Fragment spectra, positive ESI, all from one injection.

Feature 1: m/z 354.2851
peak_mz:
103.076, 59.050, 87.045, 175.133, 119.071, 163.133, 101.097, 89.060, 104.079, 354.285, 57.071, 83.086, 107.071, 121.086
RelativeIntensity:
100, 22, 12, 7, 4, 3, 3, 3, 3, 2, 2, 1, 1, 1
Likely formula C17H36O6 ([M+NH4]+, ion C17H40NO6+). Eluted at 2.1 min.
Possible structures for C17H36O6 [M+NH4]+ (probability): CCCCOCCOCCOCOCCOCCOCCCC (0.42) | not listed (0.58)
Annotated peaks: 354.285 C17H40NO6+ (precursor) | 175.133 C9H19O3+ | 103.076 C5H11O2+ | 87.045 C4H7O2+ | 59.050 C3H7O+

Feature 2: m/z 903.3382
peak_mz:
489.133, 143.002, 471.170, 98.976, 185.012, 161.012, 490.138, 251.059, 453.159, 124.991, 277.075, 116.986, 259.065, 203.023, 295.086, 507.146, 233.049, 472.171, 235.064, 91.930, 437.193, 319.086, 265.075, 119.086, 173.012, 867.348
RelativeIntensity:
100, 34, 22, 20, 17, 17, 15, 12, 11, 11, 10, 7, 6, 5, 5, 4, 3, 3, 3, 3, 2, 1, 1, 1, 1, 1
Unknown. Eluted at 2.1 min.

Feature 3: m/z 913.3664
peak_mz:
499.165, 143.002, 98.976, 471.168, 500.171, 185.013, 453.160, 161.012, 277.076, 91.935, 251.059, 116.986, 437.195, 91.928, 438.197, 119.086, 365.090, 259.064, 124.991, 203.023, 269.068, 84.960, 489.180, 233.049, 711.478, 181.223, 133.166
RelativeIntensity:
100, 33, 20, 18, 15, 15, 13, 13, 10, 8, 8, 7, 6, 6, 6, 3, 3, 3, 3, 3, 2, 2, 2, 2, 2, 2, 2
No annotation. Eluted at 2.1 min.

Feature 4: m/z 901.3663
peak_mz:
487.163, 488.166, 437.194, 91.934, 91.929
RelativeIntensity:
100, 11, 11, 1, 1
Not annotated. Eluted at 2.2 min.

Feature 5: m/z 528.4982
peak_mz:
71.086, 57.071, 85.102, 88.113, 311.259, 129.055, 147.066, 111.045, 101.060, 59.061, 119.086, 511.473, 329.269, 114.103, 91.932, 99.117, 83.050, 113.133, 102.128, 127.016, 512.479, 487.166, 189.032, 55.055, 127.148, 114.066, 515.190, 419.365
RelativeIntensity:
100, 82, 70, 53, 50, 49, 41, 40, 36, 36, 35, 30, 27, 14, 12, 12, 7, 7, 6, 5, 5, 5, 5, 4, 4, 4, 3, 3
Ion formula C32H66NO4+; adduct and structure open. Eluted at 2.3 min.
Annotated peaks: 511.473 C32H63O4+ (NH3 lost) | 329.269 C19H37O4+ | 147.066 C6H11O4+ | 129.055 C6H9O3+ | 119.086 C9H11+ | 113.133 C8H17+ | 111.045 C6H7O2+ | 101.060 C5H9O2+ | 99.117 C7H15+ | 85.102 C6H13+ | 83.050 C5H7O+ | 71.086 C5H11+ | 57.071 C4H9+

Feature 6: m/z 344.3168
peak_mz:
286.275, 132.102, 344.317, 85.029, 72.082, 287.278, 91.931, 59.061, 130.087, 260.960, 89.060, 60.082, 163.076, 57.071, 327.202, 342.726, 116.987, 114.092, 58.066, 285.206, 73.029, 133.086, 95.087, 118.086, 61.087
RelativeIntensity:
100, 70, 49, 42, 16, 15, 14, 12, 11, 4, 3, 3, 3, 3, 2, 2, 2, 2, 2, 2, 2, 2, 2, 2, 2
Ion formula C20H42NO3+; adduct and structure open. Eluted at 2.3 min.
Annotated peaks: 344.317 C20H42NO3+ (precursor) | 286.275 C17H36NO2+ (C3H6O lost) | 132.102 C6H14NO2+ | 130.087 C6H12NO2+ | 85.029 C4H5O2+ | 72.082 C4H10N+

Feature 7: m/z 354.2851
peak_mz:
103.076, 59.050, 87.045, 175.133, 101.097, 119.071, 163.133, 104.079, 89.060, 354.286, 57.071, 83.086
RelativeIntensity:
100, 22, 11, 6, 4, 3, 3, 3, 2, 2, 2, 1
Likely formula C17H36O6 ([M+NH4]+, ion C17H40NO6+). Eluted at 2.3 min.
Possible structures for C17H36O6 [M+NH4]+ (probability): CCCCOCCOCCOCOCCOCCOCCCC (0.42) | not listed (0.58)
Annotated peaks: 354.286 C17H40NO6+ (precursor) | 175.133 C9H19O3+ | 103.076 C5H11O2+ | 87.045 C4H7O2+ | 59.050 C3H7O+

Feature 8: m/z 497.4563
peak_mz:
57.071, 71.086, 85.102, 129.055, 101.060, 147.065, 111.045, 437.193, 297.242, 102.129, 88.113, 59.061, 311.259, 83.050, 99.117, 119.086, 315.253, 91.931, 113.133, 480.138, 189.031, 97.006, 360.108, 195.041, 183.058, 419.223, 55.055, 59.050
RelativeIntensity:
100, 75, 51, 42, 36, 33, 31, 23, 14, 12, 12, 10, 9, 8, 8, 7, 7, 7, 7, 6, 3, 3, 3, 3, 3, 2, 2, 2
Ion formula C31H61O4+; adduct and structure open. Class: Fatty Acyls. Eluted at 2.3 min.
Annotated peaks: 315.253 C18H35O4+ | 311.259 C19H35O3+ | 297.242 C18H33O3+ | 147.065 C6H11O4+ | 129.055 C6H9O3+ | 119.086 C9H11+ | 113.133 C8H17+ | 111.045 C6H7O2+ | 101.060 C5H9O2+ | 99.117 C7H15+ | 85.102 C6H13+ | 83.050 C5H7O+ | 71.086 C5H11+ | 57.071 C4H9+

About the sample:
Organism: Homo sapiens
MS platform: Q-Exactive
Preparation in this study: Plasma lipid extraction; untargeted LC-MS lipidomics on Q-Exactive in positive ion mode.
Material: plasma
Clinical group: early-stage lung cancer
Method: positive mode LC-MS, Q-Exactive
Project: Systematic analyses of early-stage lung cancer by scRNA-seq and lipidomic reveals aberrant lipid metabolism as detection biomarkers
